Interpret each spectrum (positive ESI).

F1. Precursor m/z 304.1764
strong (>30%): 97.0649 [C6H9O+] 101.0598 [C5H9O2+] 109.0650 [C7H9O+] 123.0809 [C8H11O+] 127.0761 [C7H11O2+] 169.0863 [C9H13O3+]
medium (5-30%): 70.0655 86.0966 95.0856 [C7H11+] 99.0442 [C5H7O2+] 99.0806 [C6H11O+] 103.0392 [C4H7O3+] 110.0604 111.0444 [C6H7O2+] 111.0808 [C7H11O+] 113.0598 [C6H9O2+] 115.0756 [C6H11O2+] 121.1017 [C9H13+] 125.0600 [C7H9O2+] 139.1125 [C9H15O+] 141.0914 [C8H13O2+] 167.1072 [C10H15O2+]
Assignment: C14H26NO6+; most likely C14H22O6 as [M+NH4]+. No structure assigned. Estimated probability 0.96. Elutes at 3.3 min.

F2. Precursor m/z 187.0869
strong (>30%): 187.0871 [precursor]
medium (5-30%): 91.0544 [C7H7+ loss of C4H4N2O] 118.0654 [C8H8N+ loss of C3H3NO]
weak (<5%): 92.0577 119.0691 144.0812 [C10H10N+ loss of HNCO] 159.0922 [C10H11N2+ loss of CO]
Assignment: Composition C11H11N2O+; not identified further. Estimated probability 1.00. Elutes at 3.3 min.

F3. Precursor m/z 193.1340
strong (>30%): 193.1344 [precursor]
medium (5-30%): 105.0702 [C8H9+ loss of C3H8N2O] 126.0919 [C7H12NO+ loss of C4H5N] 134.0969 [C9H12N+ loss of C2H5NO] 137.0715 [C7H9N2O+ loss of C4H8] 148.1127 [C10H14N+ loss of CH3NO] 151.1237 [C9H15N2+ loss of C2H2O] 152.0950 [C8H12N2O+•] 162.0914 [C10H12NO+ loss of CH5N] 176.1077 [C11H14NO+ loss of NH3]
weak (<5%): 82.0655 [C5H8N+] 98.0602 [C5H8NO+ loss of C6H9N] 107.0860 [C8H11+ loss of C3H6N2O] 122.0969 [C8H12N+ loss of C3H5NO] 123.0810 [C8H11O+ loss of C3H6N2] 123.0921 [C7H11N2+ loss of C4H6O] 134.0605 [C8H8NO+ loss of C3H9N] 147.1171 150.1285 [C10H16N+ loss of HNCO] 151.0876 [C8H11N2O+ loss of C3H6] 151.1120 [C10H15O+ loss of CH2N2] 165.1406
Assignment: Best ion formula, uncertain: C11H17N2O+. Estimated probability 0.88. Elutes at 3.3 min.

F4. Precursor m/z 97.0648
strong (>30%): 97.0650 [precursor]
medium (5-30%): 69.0703 [C5H9+ loss of CO] 79.0545 [C6H7+ loss of H2O]
weak (<5%): 55.0546 [C4H7+ loss of C2H2O] 67.0546 [C5H7+ loss of CH2O] 69.0451 80.0131
Assignment: Composition C6H9O+; not identified further. Estimated probability 1.00. Elutes at 3.3 min.

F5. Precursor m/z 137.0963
strong (>30%): 95.0855 [C7H11+ loss of C2H2O] 137.0965 [precursor]
medium (5-30%): 67.0547 [C5H7+ loss of C4H6O] 69.0339 [C4H5O+ loss of C5H8] 79.0922 81.0702 [C6H9+ loss of C3H4O] 82.0652 91.0544 [C7H7+ loss of C2H6O] 94.0652 109.0648 [C7H9O+ loss of C2H4] 109.1013 [C8H13+ loss of CO] 110.0604 110.0969
weak (<5%): 50.9752 61.9448
Assignment: Composition C9H13O+; not identified further. Estimated probability 1.00. Elutes at 3.3 min.
Chance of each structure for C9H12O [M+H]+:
  4-Ethyl-2-methylphenol, CCc1ccc(O)c(C)c1, p=5%
  2-Ethyl-6-methylphenol, CCc1cccc(C)c1O, p=4%
  Cc1ccc(C(C)O)cc1, p=4%
  2-Ethyl-4-methylphenol, CCc1cc(C)ccc1O, p=3%
  something else, p=84%

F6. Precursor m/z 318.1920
strong (>30%): 97.0650 [C6H9O+] 113.0600 [C6H9O2+] 125.0599 [C7H9O2+]
medium (5-30%): 55.0548 [C4H7+] 59.0496 [C3H7O+] 70.0656 95.0854 [C7H11+] 99.0442 [C5H7O2+] 99.0807 [C6H11O+] 101.0597 [C5H9O2+] 107.0856 [C8H11+] 109.0651 [C7H9O+] 111.0444 [C6H7O2+] 115.0757 [C6H11O2+] 121.1016 [C9H13+] 123.0809 [C8H11O+] 127.0757 [C7H11O2+] 137.0965 [C9H13O+] 143.0706 [C7H11O3+] 165.0911 [C10H13O2+] 169.0867 [C9H13O3+] 183.1019 [C10H15O3+]
Assignment: C15H28NO6+; most likely C15H24O6 as [M+NH4]+. No structure assigned. Estimated probability 0.94. Elutes at 3.3 min.

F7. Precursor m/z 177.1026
strong (>30%): 177.1023 [precursor]
medium (5-30%): 105.0702 [C8H9+ loss of C2H4N2O]
weak (<5%): 83.0630 90.9671 91.0542 [C7H7+ loss of C3H6N2O] 122.0964 [C8H12N+ loss of C2HNO] 159.1173 162.0790 [C9H10N2O+•]
Assignment: Composition C10H13N2O+; not identified further. Estimated probability 0.99. Elutes at 3.3 min.

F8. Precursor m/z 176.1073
strong (>30%): 105.0701 [C8H9+ loss of C3H5NO] 122.0967 [C8H12N+ loss of C3H2O]
medium (5-30%): 91.0541 [C7H7+ loss of C4H7NO] 98.0602 [C5H8NO+ loss of C6H6] 106.0733 108.0445 [C6H6NO+ loss of C5H8] 119.0860 [C9H11+ loss of C2H3NO] 123.0998 133.1013 [C10H13+ loss of HNCO] 134.0971 [C9H12N+ loss of C2H2O] 136.0759 [C8H10NO+ loss of C3H4] 137.0966 [C9H13O+ loss of C2HN] 159.1166
weak (<5%): 65.9669 135.1174 138.1174
Assignment: Composition C11H14NO+; not identified further. Estimated probability 1.00. Elutes at 3.3 min.

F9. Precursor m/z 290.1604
strong (>30%): 95.0856 [C7H11+] 97.0650 [C6H9O+] 99.0441 [C5H7O2+] 101.0598 [C5H9O2+] 123.0807 [C8H11O+] 127.0758 [C7H11O2+] 169.0863 [C9H13O3+]
medium (5-30%): 59.0495 [C3H7O+] 99.0806 [C6H11O+] 109.0650 [C7H9O+] 109.1017 [C8H13+] 111.0443 [C6H7O2+] 113.0597 [C6H9O2+] 116.1074 120.0810 121.1014 [C9H13+] 139.1122 [C9H15O+] 167.1069 [C10H15O2+] 185.1181 [C10H17O3+] 200.1078 [C13H14NO+ loss of H10O5] 227.1284 [C12H19O4+ loss of CH5NO2] 290.1619 [precursor]
Assignment: Composition C13H24NO6+; not identified further. Estimated probability 0.98. Elutes at 3.3 min.

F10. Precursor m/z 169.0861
strong (>30%): 81.0701 [C6H9+ loss of C3H4O3] 109.0651 [C7H9O+ loss of C2H4O2] 123.0808 [C8H11O+ loss of CH2O2]
medium (5-30%): 95.0858 [C7H11+ loss of C2H2O3] 99.0803 [C6H11O+ loss of C3H2O2] 111.0444 [C6H7O2+ loss of C3H6O] 127.0755 [C7H11O2+ loss of C2H2O] 169.0865 [precursor]
Assignment: Composition C9H13O3+; not identified further. Estimated probability 1.00. Elutes at 3.3 min.

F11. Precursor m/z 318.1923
strong (>30%): 97.0650 [C6H9O+] 99.0807 [C6H11O+] 113.0600 [C6H9O2+] 115.0756 [C6H11O2+] 125.0600 [C7H9O2+]
medium (5-30%): 59.0498 [C3H7O+] 70.0653 95.0856 [C7H11+] 99.0443 [C5H7O2+] 101.0599 [C5H9O2+] 109.0649 [C7H9O+] 111.0442 [C6H7O2+] 111.0807 [C7H11O+] 120.0810 121.1013 [C9H13+] 123.0810 [C8H11O+] 127.0755 [C7H11O2+] 139.1125 [C9H15O+] 143.0706 [C7H11O3+] 169.0866 [C9H13O3+] 183.1025 [C10H15O3+] 207.1131
Assignment: C15H28NO6+; most likely C15H24O6 as [M+NH4]+. No structure assigned. Estimated probability 0.93. Elutes at 3.3 min.

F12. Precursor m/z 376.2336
strong (>30%): 97.0651 [C6H9O+] 99.0443 [C5H7O2+] 101.0600 [C5H9O2+] 115.0757 [C6H11O2+] 123.0807 [C8H11O+] 165.1026
medium (5-30%): 55.0547 [C4H7+] 70.0655 74.0968 86.0963 95.0492 [C6H7O+] 95.0856 [C7H11+] 109.0649 [C7H9O+] 111.0809 [C7H11O+] 113.0599 [C6H9O2+] 120.0808 121.1016 [C9H13+] 125.0600 [C7H9O2+] 137.0965 [C9H13O+] 139.0759 [C8H11O2+] 157.0860 [C8H13O3+] 169.0865 [C9H13O3+]
Assignment: C18H34NO7+; most likely C18H30O7 as [M+NH4]+. No structure assigned. Estimated probability 0.93. Elutes at 3.3 min.

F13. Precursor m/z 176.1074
strong (>30%): 176.1073 [precursor]
medium (5-30%): 105.0702 [C8H9+ loss of C3H5NO] 122.0967 [C8H12N+ loss of C3H2O]
weak (<5%): 52.0139 55.0694 67.0735 89.9425 91.0543 [C7H7+ loss of C4H7NO] 98.0602 [C5H8NO+ loss of C6H6] 117.0701 [C9H9+ loss of C2H5NO] 131.0859 [C10H11+ loss of CH3NO] 134.0611 [C8H8NO+ loss of C3H6] 145.0651 [C10H9O+ loss of CH5N] 148.1128 [C10H14N+ loss of CO] 159.0811 [C11H11O+ loss of NH3]
Assignment: Composition C11H14NO+; not identified further. Estimated probability 1.00. Elutes at 3.3 min.

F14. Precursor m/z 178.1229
strong (>30%): 105.0701 [C8H9+ loss of C3H7NO] 122.0967 [C8H12N+ loss of C3H4O] 178.1224 [precursor]
medium (5-30%): 91.0543 [C7H7+ loss of C4H9NO] 98.0602 [C5H8NO+ loss of C6H8] 106.0733 108.0445 [C6H6NO+ loss of C5H10] 123.1001 137.0966 [C9H13O+ loss of C2H3N] 161.0963 [C11H13O+ loss of NH3]
weak (<5%): 119.0861 [C9H11+ loss of C2H5NO] 133.1016 [C10H13+ loss of CH3NO] 137.0713 162.0906
Assignment: Composition C11H16NO+; not identified further. Estimated probability 1.00. Elutes at 3.3 min.

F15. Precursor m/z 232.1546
strong (>30%): 97.0650 [C6H9O+]
medium (5-30%): 55.0185 [C3H3O+] 69.0704 [C5H9+] 72.0811 79.0546 [C6H7+] 84.0446 91.0543 [C7H7+] 95.0857 [C7H11+] 99.0441 [C5H7O2+] 101.0600 [C5H9O2+] 109.1016 [C8H13+] 112.0399 114.0553 120.0808 121.0651 [C8H9O+] 123.0807 [C8H11O+] 137.0963 [C9H13O+ loss of C2H9NO3] 214.0861 214.1235
weak (<5%): 107.0493 [C7H7O+] 125.0605 [C7H9O2+] 133.1016 [C10H13+ loss of CH9NO4]
Assignment: C11H22NO4+; most likely C11H18O4 as [M+NH4]+. No structure assigned. Estimated probability 0.94. Elutes at 3.3 min.

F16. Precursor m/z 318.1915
strong (>30%): 97.0650 [C6H9O+] 99.0443 [C5H7O2+] 99.0806 [C6H11O+] 113.0599 [C6H9O2+] 123.0807 [C8H11O+] 127.0757 [C7H11O2+]
medium (5-30%): 57.0340 [C3H5O+] 59.0496 [C3H7O+] 69.0703 [C5H9+] 95.0856 [C7H11+] 101.0598 [C5H9O2+] 109.0651 [C7H9O+] 109.1016 [C8H13+] 111.0806 [C7H11O+] 115.0758 [C6H11O2+] 120.0809 121.1009 [C9H13+] 125.0598 [C7H9O2+] 139.0759 [C8H11O2+] 139.1121 [C9H15O+] 169.0862 [C9H13O3+] 207.1136
Assignment: C15H28NO6+; most likely C15H24O6 as [M+NH4]+. No structure assigned. Estimated probability 0.95. Elutes at 3.4 min.

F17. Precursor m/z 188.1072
strong (>30%): 105.0701 [C8H9+ loss of C4H5NO] 160.1124 [C11H14N+ loss of CO] 188.1069 [precursor]
medium (5-30%): 109.0648 [C7H9O+ loss of C5H5N] 111.0805 [C7H11O+ loss of C5H3N] 125.0963
weak (<5%): 153.0906
Assignment: Composition C12H14NO+; not identified further. Estimated probability 0.97. Elutes at 3.4 min.

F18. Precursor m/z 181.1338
strong (>30%): 123.0807 [C8H11O+ loss of C2H6N2] 181.1338 [precursor]
medium (5-30%): 121.1013 [C9H13+ loss of CH4N2O] 136.1126 [C9H14N+ loss of CH3NO] 150.0916 [C9H12NO+ loss of CH5N]
weak (<5%): 84.0807 [C5H10N+ loss of C5H7NO] 93.0700 [C7H9+ loss of C3H8N2O] 95.0855 [C7H11+ loss of C3H6N2O] 111.9685 122.0970 [C8H12N+ loss of C2H5NO] 124.0759 [C7H10NO+ loss of C3H7N] 124.0843 125.0712 [C6H9N2O+ loss of C4H8] 139.0759 139.0871 [C7H11N2O+ loss of C3H6] 139.1124 [C9H15O+ loss of CH2N2] 151.9383 152.0944 [C8H12N2O+•] 163.1236 [C10H15N2+ loss of H2O] 164.1071 [C10H14NO+ loss of NH3]
Assignment: Composition C10H17N2O+; not identified further. Estimated probability 1.00. Elutes at 3.4 min.

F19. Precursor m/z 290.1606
strong (>30%): 97.0652 [C6H9O+] 101.0598 [C5H9O2+] 127.0758 [C7H11O2+] 169.0861 [C9H13O3+]
medium (5-30%): 59.0498 [C3H7O+] 83.0493 [C5H7O+] 95.0856 [C7H11+] 99.0443 [C5H7O2+] 99.0806 [C6H11O+] 109.0650 [C7H9O+] 111.0443 [C6H7O2+] 111.0807 [C7H11O+] 113.0598 [C6H9O2+] 120.0812 121.1018 [C9H13+] 123.0807 [C8H11O+] 137.0964 [C9H13O+] 139.1124 [C9H15O+] 167.1069 [C10H15O2+] 177.1029 227.1284 [C12H19O4+ loss of CH5NO2] 290.1634 [precursor]
Assignment: C13H24NO6+; most likely C13H20O6 as [M+NH4]+. No structure assigned. Estimated probability 0.91. Elutes at 3.4 min.

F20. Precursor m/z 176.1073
strong (>30%): 176.1070 [precursor]
medium (5-30%): 131.0855 [C10H11+ loss of CH3NO] 159.0801 [C11H11O+ loss of NH3]
weak (<5%): 58.0290 [C2H4NO+] 91.0541 [C7H7+ loss of C4H7NO] 95.9606 117.0698 [C9H9+ loss of C2H5NO] 134.0604 [C8H8NO+ loss of C3H6] 142.8465 148.1115 [C10H14N+ loss of CO]
Assignment: Composition C11H14NO+; not identified further. Estimated probability 1.00. Elutes at 3.4 min.

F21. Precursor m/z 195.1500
strong (>30%): 195.1499 [precursor]
medium (5-30%): 89.0599 102.0915 [C5H12NO+ loss of C6H7N] 111.0917 [C6H11N2+ loss of C5H8O] 125.0712 [C6H9N2O+ loss of C5H10] 135.0447 137.0602 137.0966 [C9H13O+ loss of C2H6N2] 150.1278 [C10H16N+ loss of CH3NO] 153.1028 [C8H13N2O+ loss of C3H6] 167.1545 [C10H19N2+ loss of CO] 178.1232 [C11H16NO+ loss of NH3]
weak (<5%): 70.0657 [C4H8N+] 84.0812 [C5H10N+] 93.0704 [C7H9+] 97.0650 [C6H9O+ loss of C5H10N2] 107.0859 [C8H11+ loss of C3H8N2O] 135.1171 [C10H15+ loss of CH4N2O] 136.1124 [C9H14N+ loss of C2H5NO] 153.0916 153.1390 [C9H17N2+ loss of C2H2O] 159.1169
Assignment: Composition C11H19N2O+; not identified further. Estimated probability 0.91. Elutes at 3.4 min.

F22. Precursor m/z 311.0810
strong (>30%): 156.0116 [C6H6NO2S+] 156.0770 [C6H10N3O2+] 311.0810 [precursor]
medium (5-30%): 92.0496 [C6H6N+] 108.0446 [C6H6NO+] 218.0232 [C6H8N3O4S+ loss of C6H7N] 245.1031 [C12H13N4O2+ loss of H2O2S]
weak (<5%): 155.0693
Assignment: [M+H]+ of Sulfadimethoxine (C12H14N4O4S); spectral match. COc1cc(NS(=O)(=O)c2ccc(N)cc2)nc(OC)n1 The spectrum does not separate it from Sulfadoxine (COc1ncnc(NS(=O)(=O)c2ccc(N)cc2)c1OC). Elutes at 3.4 min.

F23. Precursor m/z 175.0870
strong (>30%): 175.0868 [precursor]
weak (<5%): 52.0332 59.0498 [C3H7O+] 81.0289 96.0443 [C5H6NO+ loss of C5H5N] 147.0557 [C8H7N2O+ loss of C2H4]
Assignment: C10H11N2O+; most likely C10H10N2O as [M+H]+. No structure assigned. Estimated probability 0.90. Elutes at 3.4 min.
Chance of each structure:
  1-ethoxy-2,7-naphthyridine, CCOc1nccc2ccncc12 as [M+H]+, p=9%
  2-ethyl-1H-cinnolin-2-ium-4-one, CC[n+]1cc(=O)c2ccccc2[nH]1 as [M]+, p=9%
  6-ethoxyisoindol-1-imine, CCOc1ccc2c(c1)C(=N)N=C2 as [M+H]+, p=4%
  something else, p=78%

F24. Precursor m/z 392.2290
strong (>30%): 97.0650 [C6H9O+] 99.0443 [C5H7O2+] 115.0756 [C6H11O2+] 123.0810 [C8H11O+] 149.0237 [C8H5O3+]
medium (5-30%): 57.0704 [C4H9+] 70.0655 71.0859 [C5H11+] 86.0966 95.0855 [C7H11+] 99.0806 [C6H11O+] 101.0599 [C5H9O2+] 109.0652 [C7H9O+] 111.0444 [C6H7O2+] 111.0806 [C7H11O+] 113.0600 [C6H9O2+] 120.0811 121.1013 [C9H13+] 125.0602 [C7H9O2+] 139.0760 [C8H11O2+] 150.0273 169.0863 [C9H13O3+]
Assignment: Composition C18H34NO8+; not identified further. Estimated probability 0.99. Elutes at 3.4 min.

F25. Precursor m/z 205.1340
strong (>30%): 205.1343 [precursor]
medium (5-30%): 108.0811 [C7H10N+ loss of C5H7NO] 109.0651 [C7H9O+ loss of C5H8N2] 123.0808 [C8H11O+ loss of C4H6N2] 133.1017 [C10H13+ loss of C2H4N2O] 146.0970 [C10H12N+ loss of C2H5NO] 160.1126 [C11H14N+ loss of CH3NO] 169.0863 177.1394 [C11H17N2+ loss of CO] 188.1078 [C12H14NO+ loss of NH3]
weak (<5%): 81.0701 [C6H9+] 94.0656 [C6H8N+] 110.0607 [C6H8NO+ loss of C6H9N] 110.0683 120.0810 [C8H10N+ loss of C4H7NO] 122.0967 [C8H12N+ loss of C4H5NO] 135.0919 [C8H11N2+ loss of C4H6O] 138.0919 [C8H12NO+ loss of C4H5N] 141.0917 149.0714 [C8H9N2O+ loss of C4H8] 163.0865 [C9H11N2O+ loss of C3H6] 174.0920 [C11H12NO+ loss of CH5N]
Assignment: Composition C12H17N2O+; not identified further. Estimated probability 0.97. Elutes at 3.4 min.

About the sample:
Species: Homo sapiens
Acquired on: Q Exactive
Sample: method: C18 LC-MS/MS positive mode DDA, Q Exactive; material: tooth crown (enamel and dentin); treatment: hydrogen peroxide bleaching
Dataset: phase 3 300 human teeth samples
Keywords: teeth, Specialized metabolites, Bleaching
